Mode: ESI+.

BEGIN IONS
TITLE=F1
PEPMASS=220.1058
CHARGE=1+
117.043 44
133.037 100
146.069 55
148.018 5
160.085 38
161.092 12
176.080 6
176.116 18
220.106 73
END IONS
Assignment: C9H15N3NaO2+; most likely C9H15N3O2 as [M+Na]+. No structure assigned. (p = 0.99). Elutes at 41 s.
Candidates for C9H15N3O2 [M+Na]+, with the chance of each: Hercynine, C[N+](C)(C)C(Cc1cnc[nH]1)C(=O)[O-] (0.35); 2-[ethyl(methyl)amino]-3-(1H-imidazol-5-yl)propanoic acid, CCN(C)C(Cc1cnc[nH]1)C(=O)O (0.10); none of these (0.55)
Peak formulas, by exact mass: 220.106 C9H15N3NaO2+ precursor; 176.116 C8H15N3Na+ (loss of CO2); 176.080 C7H11N3NaO+ (loss of C2H4O); 160.085 C7H11N3Na+ (loss of C2H4O2); 146.069 C6H9N3Na+ (loss of C3H6O2); 133.037 C5H6N2NaO+ (loss of C4H9NO); 117.043 C5H6N2Na+

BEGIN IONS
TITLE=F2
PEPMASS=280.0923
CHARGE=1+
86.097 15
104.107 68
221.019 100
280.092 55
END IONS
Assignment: C8H20NO6P, seen as [M+Na]+; assigned to Glycero-3-phosphocholine, C[N+](C)(C)CCOP(=O)([O-])OCC(O)CO. Class: Glycerophospholipids. (p = 0.98). Elutes at 42 s.
Candidates for C8H20NO6P [M+Na]+, with the chance of each: Glycero-3-phosphocholine, C[N+](C)(C)CCOP(=O)([O-])OCC(O)CO (0.98); none of these (0.02)
Peak formulas, by exact mass: 280.092 C8H20NNaO6P+ precursor; 221.019 C5H11NaO6P+ (piece *CCOP(=O)([O-])OCC(O)CO); 104.107 C5H14NO+ choline; 86.097 C5H12N+

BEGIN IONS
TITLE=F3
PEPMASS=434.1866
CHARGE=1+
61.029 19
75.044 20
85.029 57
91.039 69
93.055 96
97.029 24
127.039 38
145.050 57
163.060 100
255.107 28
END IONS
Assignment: C15H32NO13+; most likely C15H28O13 as [M+NH4]+. No structure assigned. Class: Glycerolipids. (p = 0.99). Elutes at 44 s.
Candidates for C15H28O13 [M+NH4]+, with the chance of each: OCC(O)COC1OC(COC2OC(CO)C(O)C(O)C2O)C(O)C(O)C1O (0.09); OCC1OC(OCC(O)COC2OC(CO)C(O)C(O)C2O)C(O)C(O)C1O (0.05); 2-(D-glucopyranosyloxy)-3-hydroxypropyl D-galactopyranoside, OCC(COC1OC(CO)C(O)C(O)C1O)OC1OC(CO)C(O)C(O)C1O (0.04); none of these (0.82)
Peak formulas, by exact mass: 255.107 C9H19O8+; 163.060 C6H11O5+; 145.050 C6H9O4+; 127.039 C6H7O3+; 97.029 C5H5O2+; 93.055 C3H9O3+; 91.039 C3H7O3+; 85.029 C4H5O2+; 75.044 C3H7O2+; 61.029 C2H5O2+

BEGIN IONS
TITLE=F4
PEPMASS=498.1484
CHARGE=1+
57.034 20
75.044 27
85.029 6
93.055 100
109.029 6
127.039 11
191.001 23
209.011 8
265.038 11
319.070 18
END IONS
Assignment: C15H32NO15S+; most likely C15H28O15S as [M+NH4]+. No structure assigned. (p = 0.92). Elutes at 45 s.
Peak formulas, by exact mass: 319.070 C9H19O10S+; 265.038 C9H13O7S+; 209.011 C6H9O6S+; 191.001 C6H7O5S+; 127.039 C6H7O3+; 109.029 C6H5O2+; 93.055 C3H9O3+; 85.029 C4H5O2+; 75.044 C3H7O2+; 57.034 C3H5O+

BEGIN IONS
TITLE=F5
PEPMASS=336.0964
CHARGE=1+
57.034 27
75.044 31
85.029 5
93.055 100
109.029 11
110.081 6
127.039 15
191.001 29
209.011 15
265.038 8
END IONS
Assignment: Ion formula C9H22NO10S+; adduct and structure open. (p = 0.97). Elutes at 45 s.
Peak formulas, by exact mass: 265.038 C9H13O7S+ (loss of H9NO3); 209.011 C6H9O6S+; 191.001 C6H7O5S+; 127.039 C6H7O3+; 109.029 C6H5O2+; 93.055 C3H9O3+; 85.029 C4H5O2+; 75.044 C3H7O2+; 57.034 C3H5O+

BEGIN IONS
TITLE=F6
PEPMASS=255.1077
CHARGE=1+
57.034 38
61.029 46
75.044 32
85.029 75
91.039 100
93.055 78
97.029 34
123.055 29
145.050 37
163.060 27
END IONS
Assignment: C9H19O8+; most likely C9H18O8 as [M+H]+. No structure assigned. (p = 0.96). Elutes at 45 s.
Candidates for C9H18O8 [M+H]+, with the chance of each: OCC(O)COC1OC(CO)C(O)C(O)C1O (0.52); 2-(alpha-galactosyl)glycerol, OCC(CO)OC1OC(CO)C(O)C(O)C1O (0.23); OCC(O)COC1(O)COC(C(O)CO)C1O (0.03); none of these (0.22)
Peak formulas, by exact mass: 163.060 C6H11O5+ (loss of C3H8O3); 145.050 C6H9O4+; 97.029 C5H5O2+; 93.055 C3H9O3+; 91.039 C3H7O3+; 85.029 C4H5O2+; 75.044 C3H7O2+; 61.029 C2H5O2+; 57.034 C3H5O+

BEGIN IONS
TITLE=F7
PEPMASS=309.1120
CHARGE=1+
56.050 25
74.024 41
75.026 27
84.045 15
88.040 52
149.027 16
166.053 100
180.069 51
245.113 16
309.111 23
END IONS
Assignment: Ion formula C11H21N2O6S+; adduct and structure open. (p = 0.99). Elutes at 47 s.
Peak formulas, by exact mass: 309.111 C11H21N2O6S+ precursor; 245.113 C10H17N2O5+ (loss of CH4OS); 180.069 C6H14NO3S+; 166.053 C5H12NO3S+; 149.027 C5H9O3S+; 88.040 C3H6NO2+; 84.045 C4H6NO+; 75.026 C3H7S+; 74.024 C2H4NO2+; 56.050 C3H6N+

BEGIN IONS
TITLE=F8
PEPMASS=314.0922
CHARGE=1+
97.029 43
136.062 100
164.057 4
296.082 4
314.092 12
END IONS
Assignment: C11H15N5O4S, seen as [M+H]+. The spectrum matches 5'-Deoxy-5'-(methylsulfinyl)adenosine, c1(N)ncnc2c1ncn2C1OC(CS(C)=O)C(O)C1O (MSI level 2). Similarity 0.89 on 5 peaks. Elutes at 47 s.
Peak formulas, by exact mass: 314.092 C11H16N5O4S+ precursor; 164.057 C6H6N5O+; 136.062 C5H6N5+ protonated adenine; 97.029 C5H5O2+

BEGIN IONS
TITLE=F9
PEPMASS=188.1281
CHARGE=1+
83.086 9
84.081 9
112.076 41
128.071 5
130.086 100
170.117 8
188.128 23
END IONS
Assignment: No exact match. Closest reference: 1-Acetylpiperidine-4-carboxylic acid, CC(=O)N1CCC(C(=O)O)CC1 ([M+H]+ 172.0968), shifted by +16.0313 (+CH4). Ion C9H18NO3+, neutral C9H17NO3. The formula is firmer than the structure. Elutes at 48 s.
Peak formulas, by exact mass: 188.128 C9H18NO3+ precursor; 170.117 C9H16NO2+ (loss of H2O); 130.086 C6H12NO2+ (loss of C3H6O); 112.076 C6H10NO+ (loss of C3H8O2); 84.081 C5H10N+; 83.086 C6H11+

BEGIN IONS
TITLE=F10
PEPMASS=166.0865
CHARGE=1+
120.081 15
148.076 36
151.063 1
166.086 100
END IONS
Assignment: C9H12NO2+; most likely C9H11NO2 as [M+H]+. No structure assigned. (p = 0.87). Elutes at 60 s.
Peak formulas, by exact mass: 166.086 C9H12NO2+ precursor; 148.076 C9H10NO+ (loss of H2O); 120.081 C8H10N+ (loss of CH2O2)

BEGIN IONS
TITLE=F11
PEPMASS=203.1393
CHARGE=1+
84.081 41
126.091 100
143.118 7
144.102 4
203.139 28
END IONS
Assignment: Ion formula C9H19N2O3+; adduct and structure open. (p = 1.00). Elutes at 62 s.
Peak formulas, by exact mass: 203.139 C9H19N2O3+ precursor; 143.118 C7H15N2O+ (loss of C2H4O2); 126.091 C7H12NO+ (loss of C2H7NO2); 84.081 C5H10N+

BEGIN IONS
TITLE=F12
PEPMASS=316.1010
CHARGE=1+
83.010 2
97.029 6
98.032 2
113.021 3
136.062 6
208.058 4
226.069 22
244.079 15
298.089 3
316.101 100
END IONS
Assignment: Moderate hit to N-Acetylmuramic Acid, C1(O)C(CO)OC(O)C(NC(C)=O)C1OC(C)C(=O)O; C11H19NO8 as [M+Na]+. The formula is firmer than the structure. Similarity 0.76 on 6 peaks. Elutes at 66 s.
Peak formulas, by exact mass: 316.101 C11H19NNaO8+ precursor; 298.089 C11H17NNaO7+ (loss of H2O); 244.079 C8H15NNaO6+ (loss of C3H4O2); 226.069 C8H13NNaO5+ (loss of C3H6O3); 208.058 C8H11NNaO4+; 113.021 C3H6NaO3+; 83.010 C2H4NaO2+

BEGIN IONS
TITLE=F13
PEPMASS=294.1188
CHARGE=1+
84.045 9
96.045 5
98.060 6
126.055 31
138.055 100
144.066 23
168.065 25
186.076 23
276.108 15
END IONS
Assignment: Putatively N-Acetylmuramic Acid (C11H19NO8, [M+H]+): CC(=O)NC1C(O)OC(CO)C(O)C1OC(C)C(=O)O. Elutes at 66 s.
Peak formulas, by exact mass: 276.108 C11H18NO7+ (loss of H2O); 186.076 C8H12NO4+; 168.065 C8H10NO3+; 144.066 C6H10NO3+; 138.055 C7H8NO2+; 126.055 C6H8NO2+; 98.060 C5H8NO+; 96.045 C5H6NO+; 84.045 C4H6NO+

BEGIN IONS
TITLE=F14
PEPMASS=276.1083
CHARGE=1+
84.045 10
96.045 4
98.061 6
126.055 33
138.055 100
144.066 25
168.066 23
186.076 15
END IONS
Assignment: Ion formula C11H18NO7+; adduct and structure open. (p = 1.00). Elutes at 67 s.
Peak formulas, by exact mass: 186.076 C8H12NO4+ (loss of C3H6O3); 168.066 C8H10NO3+; 144.066 C6H10NO3+; 138.055 C7H8NO2+; 126.055 C6H8NO2+; 98.061 C5H8NO+; 96.045 C5H6NO+; 84.045 C4H6NO+

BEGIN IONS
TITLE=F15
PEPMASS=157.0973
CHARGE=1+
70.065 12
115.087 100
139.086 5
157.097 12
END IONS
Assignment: C7H13N2O2+; most likely C7H12N2O2 as [M+H]+. No structure assigned. (p = 0.84). Elutes at 76 s.
Candidates for C7H12N2O2 [M+H]+, with the chance of each: CC(=O)NC1CCCNC1=O (0.33); none of these (0.67)
Peak formulas, by exact mass: 157.097 C7H13N2O2+ precursor; 139.086 C7H11N2O+ (loss of H2O); 115.087 C5H11N2O+ (loss of C2H2O); 70.065 C4H8N+ (loss of C3H5NO2)

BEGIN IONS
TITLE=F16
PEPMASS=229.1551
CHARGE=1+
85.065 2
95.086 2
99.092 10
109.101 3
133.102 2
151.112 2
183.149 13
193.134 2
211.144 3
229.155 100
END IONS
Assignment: C11H21N2O3+; most likely C11H20N2O3 as [M+H]+. No structure assigned. (p = 0.89). Elutes at 79 s.
Peak formulas, by exact mass: 229.155 C11H21N2O3+ precursor; 211.144 C11H19N2O2+ (loss of H2O); 193.134 C11H17N2O+ (loss of 2 H2O); 183.149 C10H19N2O+ (loss of CH2O2); 151.112 C10H15O+ (loss of CH6N2O2); 133.102 C10H13+ (loss of CH8N2O3); 109.101 C8H13+; 99.092 C5H11N2+; 95.086 C7H11+; 85.065 C5H9O+

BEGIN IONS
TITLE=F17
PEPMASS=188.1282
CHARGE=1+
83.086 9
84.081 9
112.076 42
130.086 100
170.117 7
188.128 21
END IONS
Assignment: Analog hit: 1-Acetylpiperidine-4-carboxylic acid | CC(=O)N1CCC(C(=O)O)CC1 | [M+H]+ | delta +16.0313 | +CH4. So [M+H]+ of C9H17NO3. Treat the relationship as a lead only. Elutes at 97 s.
Peak formulas, by exact mass: 188.128 C9H18NO3+ precursor; 170.117 C9H16NO2+ (loss of H2O); 130.086 C6H12NO2+ (loss of C3H6O); 112.076 C6H10NO+ (loss of C3H8O2); 84.081 C5H10N+; 83.086 C6H11+

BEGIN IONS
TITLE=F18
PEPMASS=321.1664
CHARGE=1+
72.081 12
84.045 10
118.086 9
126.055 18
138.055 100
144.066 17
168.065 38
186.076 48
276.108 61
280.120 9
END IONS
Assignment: Ion formula C13H25N2O7+; adduct and structure open. (p = 1.00). Elutes at 102 s.
Peak formulas, by exact mass: 276.108 C11H18NO7+ (loss of C2H7N); 186.076 C8H12NO4+; 168.065 C8H10NO3+; 144.066 C6H10NO3+; 138.055 C7H8NO2+; 126.055 C6H8NO2+; 118.086 C5H12NO2+; 84.045 C4H6NO+; 72.081 C4H10N+

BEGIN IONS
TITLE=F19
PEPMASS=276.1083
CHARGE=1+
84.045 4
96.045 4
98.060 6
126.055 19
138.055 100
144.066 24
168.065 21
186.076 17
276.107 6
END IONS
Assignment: Ion formula C11H18NO7+; adduct and structure open. (p = 1.00). Elutes at 105 s.
Peak formulas, by exact mass: 276.107 C11H18NO7+ precursor; 186.076 C8H12NO4+ (loss of C3H6O3); 168.065 C8H10NO3+; 144.066 C6H10NO3+; 138.055 C7H8NO2+; 126.055 C6H8NO2+; 98.060 C5H8NO+; 96.045 C5H6NO+; 84.045 C4H6NO+

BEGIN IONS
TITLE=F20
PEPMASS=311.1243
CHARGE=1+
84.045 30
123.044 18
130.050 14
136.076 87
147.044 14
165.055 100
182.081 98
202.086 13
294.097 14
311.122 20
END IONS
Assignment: Level 2: Glutamyltyrosine | C14H18N2O6 | [M+H]+ | NC(CCC(O)=NC(Cc1ccc(O)cc1)C(=O)O)C(=O)O. Elutes at 109 s.
Peak formulas, by exact mass: 311.122 C14H19N2O6+ precursor; 294.097 C14H16NO6+ (loss of NH3); 202.086 C12H12NO2+; 182.081 C9H12NO3+; 165.055 C9H9O3+ (piece *C(Cc1ccc(O)cc1)C(=O)O); 147.044 C9H7O2+; 136.076 C8H10NO+ tyrosine immonium; 130.050 C5H8NO3+; 123.044 C7H7O2+; 84.045 C4H6NO+

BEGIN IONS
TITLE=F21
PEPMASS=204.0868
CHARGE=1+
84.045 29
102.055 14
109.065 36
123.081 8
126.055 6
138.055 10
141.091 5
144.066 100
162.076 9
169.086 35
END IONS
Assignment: Ion formula C8H14NO5+; adduct and structure open. (p = 1.00). Elutes at 109 s.
Peak formulas, by exact mass: 162.076 C6H12NO4+ (loss of C2H2O); 144.066 C6H10NO3+ (loss of C2H4O2); 138.055 C7H8NO2+ (loss of CH6O3); 126.055 C6H8NO2+ (loss of C2H6O3); 109.065 C7H9O+ (loss of CH5NO4); 102.055 C4H8NO2+; 84.045 C4H6NO+

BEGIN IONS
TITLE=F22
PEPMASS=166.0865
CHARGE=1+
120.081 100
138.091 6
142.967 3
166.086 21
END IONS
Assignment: Ion formula C9H12NO2+; adduct and structure open. (p = 1.00). Elutes at 111 s.
Peak formulas, by exact mass: 166.086 C9H12NO2+ precursor; 138.091 C8H12NO+ (loss of CO); 120.081 C8H10N+ (loss of CH2O2)

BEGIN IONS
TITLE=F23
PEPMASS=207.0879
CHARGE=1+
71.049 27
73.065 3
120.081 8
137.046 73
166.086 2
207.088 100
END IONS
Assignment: Ion formula C9H11N4O2+; adduct and structure open. (p = 1.00). Elutes at 111 s.
Peak formulas, by exact mass: 207.088 C9H11N4O2+ precursor; 137.046 C5H5N4O+ (loss of C4H6O); 120.081 C8H10N+ (loss of CHN3O2); 71.049 C4H7O+

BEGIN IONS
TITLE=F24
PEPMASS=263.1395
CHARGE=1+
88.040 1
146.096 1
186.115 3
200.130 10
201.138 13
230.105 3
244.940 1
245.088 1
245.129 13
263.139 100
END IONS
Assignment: Ion formula C14H19N2O3+; adduct and structure open. (p = 0.99). Elutes at 113 s.
Peak formulas, by exact mass: 263.139 C14H19N2O3+ precursor; 245.129 C14H17N2O2+ (loss of H2O); 230.105 C13H14N2O2+•; 201.138 C13H17N2+ (loss of CH2O3); 200.130 C13H16N2+•; 186.115 C12H14N2+•; 146.096 C10H12N+; 88.040 C3H6NO2+

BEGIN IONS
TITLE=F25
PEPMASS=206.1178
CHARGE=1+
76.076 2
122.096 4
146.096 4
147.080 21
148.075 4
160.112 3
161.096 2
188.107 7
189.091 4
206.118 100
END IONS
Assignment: Ion formula C12H16NO2+; adduct and structure open. (p = 0.99). Elutes at 116 s.
Peak formulas, by exact mass: 206.118 C12H16NO2+ precursor; 189.091 C12H13O2+ (loss of NH3); 188.107 C12H14NO+ (loss of H2O); 161.096 C11H13O+ (loss of CH3NO); 160.112 C11H14N+ (loss of CH2O2); 148.075 C9H10NO+ (loss of C3H6O); 147.080 C10H11O+ (loss of C2H5NO); 146.096 C10H12N+ (loss of C2H4O2); 122.096 C8H12N+ (loss of C4H4O2); 76.076 C3H10NO+

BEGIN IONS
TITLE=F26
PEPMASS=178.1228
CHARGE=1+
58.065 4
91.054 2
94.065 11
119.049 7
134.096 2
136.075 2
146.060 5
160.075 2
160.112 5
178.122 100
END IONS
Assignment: C11H16NO+; most likely C11H15NO as [M+H]+. No structure assigned. (p = 0.79). Elutes at 117 s.
Peak formulas, by exact mass: 178.122 C11H16NO+ precursor; 160.112 C11H14N+ (loss of H2O); 136.075 C8H10NO+ (loss of C3H6); 134.096 C9H12N+ (loss of C2H4O); 119.049 C8H7O+ (loss of C3H9N); 94.065 C6H8N+ (loss of C5H8O); 91.054 C7H7+ (loss of C4H9NO); 58.065 C3H8N+

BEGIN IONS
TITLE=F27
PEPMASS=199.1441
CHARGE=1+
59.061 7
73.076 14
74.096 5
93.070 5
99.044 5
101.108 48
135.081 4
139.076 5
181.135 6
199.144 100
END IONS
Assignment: Ion formula C10H19N2O2+; adduct and structure open. (p = 0.95). Elutes at 118 s.
Peak formulas, by exact mass: 199.144 C10H19N2O2+ precursor; 139.076 C8H11O2+ (loss of C2H8N2); 135.081 C9H11O+ (loss of CH8N2O); 101.108 C5H13N2+ (loss of C5H6O2); 99.044 C5H7O2+; 93.070 C7H9+; 74.096 C4H12N+; 73.076 C3H9N2+; 59.061 C2H7N2+

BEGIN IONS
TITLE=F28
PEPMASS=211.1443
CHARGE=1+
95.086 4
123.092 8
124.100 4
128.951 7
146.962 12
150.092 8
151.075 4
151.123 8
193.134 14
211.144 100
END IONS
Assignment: Ion formula C11H19N2O2+; adduct and structure open. This ion alone may not settle the call. (p = 0.90). Elutes at 118 s.
Peak formulas, by exact mass: 211.144 C11H19N2O2+ precursor; 193.134 C11H17N2O+ (loss of H2O); 151.123 C9H15N2+ (loss of C2H4O2); 151.075 C9H11O2+ (loss of C2H8N2); 150.092 C9H12NO+ (loss of C2H7NO); 95.086 C7H11+

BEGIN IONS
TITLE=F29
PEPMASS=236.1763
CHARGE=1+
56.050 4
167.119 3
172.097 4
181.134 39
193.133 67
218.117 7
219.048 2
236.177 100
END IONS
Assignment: C13H22N3O+; most likely C13H21N3O as [M+H]+. No structure assigned. (p = 0.93). Elutes at 119 s.
Peak formulas, by exact mass: 236.177 C13H22N3O+ precursor; 193.133 C11H17N2O+ (loss of C2H5N); 181.134 C10H17N2O+ (loss of C3H5N); 56.050 C3H6N+

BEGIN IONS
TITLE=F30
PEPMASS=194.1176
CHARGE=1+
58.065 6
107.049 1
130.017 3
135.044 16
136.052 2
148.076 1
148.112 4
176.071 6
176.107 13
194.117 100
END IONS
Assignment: C11H16NO2+; most likely C11H15NO2 as [M+H]+. No structure assigned. (p = 0.80). Elutes at 121 s.
Candidates for C11H15NO2 [M+H]+, with the chance of each: 2-phenyl-2-(propylamino)acetic acid, CCCNC(C(=O)O)c1ccccc1 (0.13); 2-phenyl-2-(trimethylazaniumyl)acetate, C[N+](C)(C)C(C(=O)[O-])c1ccccc1 (0.07); none of these (0.80)
Peak formulas, by exact mass: 194.117 C11H16NO2+ precursor; 176.107 C11H14NO+ (loss of H2O); 148.112 C10H14N+ (loss of CH2O2); 148.076 C9H10NO+ (loss of C2H6O); 136.052 C8H8O2+•; 135.044 C8H7O2+ (loss of C3H9N); 107.049 C7H7O+ (loss of C4H9NO); 58.065 C3H8N+

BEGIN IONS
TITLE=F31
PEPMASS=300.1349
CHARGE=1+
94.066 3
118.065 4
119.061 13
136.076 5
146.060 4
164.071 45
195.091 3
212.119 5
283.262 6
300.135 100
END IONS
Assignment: Ion formula C16H18N3O3+; adduct and structure open. (p = 0.97). Elutes at 127 s.
Peak formulas, by exact mass: 300.135 C16H18N3O3+ precursor; 212.119 C13H14N3+ (loss of C3H4O3); 195.091 C13H11N2+; 164.071 C9H10NO2+; 146.060 C9H8NO+; 136.076 C8H10NO+; 119.061 C7H7N2+; 118.065 C8H8N+; 94.066 C6H8N+

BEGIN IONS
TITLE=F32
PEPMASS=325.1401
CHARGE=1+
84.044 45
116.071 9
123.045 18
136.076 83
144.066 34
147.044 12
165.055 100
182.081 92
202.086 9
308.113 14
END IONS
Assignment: Level 3: related to the [M+H]+ ion of Glutamyltyrosine, NC(CCC(O)=NC(Cc1ccc(O)cc1)C(=O)O)C(=O)O, with +CH2 (+14.0157 Da). So [M+H]+ of C15H20N2O6. Most simply one more CH2 (methylated form or homolog), position undetermined. The link is tentative. Elutes at 129 s.
Peak formulas, by exact mass: 308.113 C15H18NO6+ (loss of NH3); 202.086 C12H12NO2+; 182.081 C9H12NO3+; 165.055 C9H9O3+; 147.044 C9H7O2+; 144.066 C6H10NO3+; 136.076 C8H10NO+; 123.045 C7H7O2+; 84.044 C4H6NO+

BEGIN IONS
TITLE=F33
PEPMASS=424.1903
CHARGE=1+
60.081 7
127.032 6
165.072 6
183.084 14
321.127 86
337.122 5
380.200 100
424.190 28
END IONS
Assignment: Ion formula C20H30N3O5S+; adduct and structure open. (p = 0.98). Elutes at 131 s.
Peak formulas, by exact mass: 424.190 C20H30N3O5S+ precursor; 380.200 C19H30N3O3S+ (loss of CO2); 337.122 C16H21N2O4S+ (loss of C4H9NO); 321.127 C16H21N2O3S+; 183.084 C10H15OS+; 165.072 C10H13S+; 127.032 C5H7N2S+; 60.081 C3H10N+

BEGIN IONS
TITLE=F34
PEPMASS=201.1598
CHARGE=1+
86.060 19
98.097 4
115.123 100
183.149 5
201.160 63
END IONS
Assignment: Ion formula C10H21N2O2+; adduct and structure open. (p = 1.00). Elutes at 131 s.
Peak formulas, by exact mass: 201.160 C10H21N2O2+ precursor; 183.149 C10H19N2O+ (loss of H2O); 115.123 C6H15N2+ (loss of C4H6O2); 98.097 C6H12N+; 86.060 C4H8NO+

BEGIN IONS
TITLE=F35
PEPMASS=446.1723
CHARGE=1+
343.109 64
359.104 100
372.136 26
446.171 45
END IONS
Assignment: Ion formula C20H29N3NaO5S+; adduct and structure open. Class: Lactams. This ion alone may not settle the call. (p = 0.96). Elutes at 132 s.
Peak formulas, by exact mass: 446.171 C20H29N3NaO5S+ precursor; 372.136 C17H23N3NaO3S+ (loss of C3H6O2); 359.104 C16H20N2NaO4S+ (loss of C4H9NO); 343.109 C16H20N2NaO3S+

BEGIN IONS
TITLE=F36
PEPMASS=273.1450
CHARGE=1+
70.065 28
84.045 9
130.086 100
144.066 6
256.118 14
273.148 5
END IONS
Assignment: C12H21N2O5+; most likely C12H20N2O5 as [M+H]+. No structure assigned. (p = 0.99). Elutes at 140 s.
Candidates for C12H20N2O5 [M+H]+, with the chance of each: COC(=O)C(N)CCC(=O)N1CCCC1C(=O)OC (in silico) (0.17); none of these (0.83)
Peak formulas, by exact mass: 273.148 C12H21N2O5+ precursor; 256.118 C12H18NO5+ (loss of NH3); 144.066 C6H10NO3+; 130.086 C6H12NO2+; 84.045 C4H6NO+; 70.065 C4H8N+

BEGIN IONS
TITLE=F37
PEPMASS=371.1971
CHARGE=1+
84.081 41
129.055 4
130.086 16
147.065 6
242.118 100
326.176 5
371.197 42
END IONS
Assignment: Ion formula C21H27N2O4+; adduct and structure open. (p = 1.00). Elutes at 141 s.
Peak formulas, by exact mass: 371.197 C21H27N2O4+ precursor; 326.176 C20H24NO3+ (loss of CH3NO); 242.118 C15H16NO2+; 147.065 C6H11O4+; 130.086 C6H12NO2+; 129.055 C6H9O3+; 84.081 C5H10N+

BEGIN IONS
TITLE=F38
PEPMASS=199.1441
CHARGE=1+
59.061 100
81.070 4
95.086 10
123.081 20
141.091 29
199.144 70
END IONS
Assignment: Ion formula C10H19N2O2+; adduct and structure open. (p = 0.99). Elutes at 142 s.
Peak formulas, by exact mass: 199.144 C10H19N2O2+ precursor; 141.091 C8H13O2+ (loss of C2H6N2); 95.086 C7H11+; 59.061 C2H7N2+

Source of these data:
Listed for the study as a whole: environmental samples, Synechococcus
Mass spectrometer: Q Exactive
Method: positive mode, Q Exactive, MS2 DDA
Material: Synechococcus algae extract only
Project: DOM LCMS Interlab Ring Trial - Lab 2
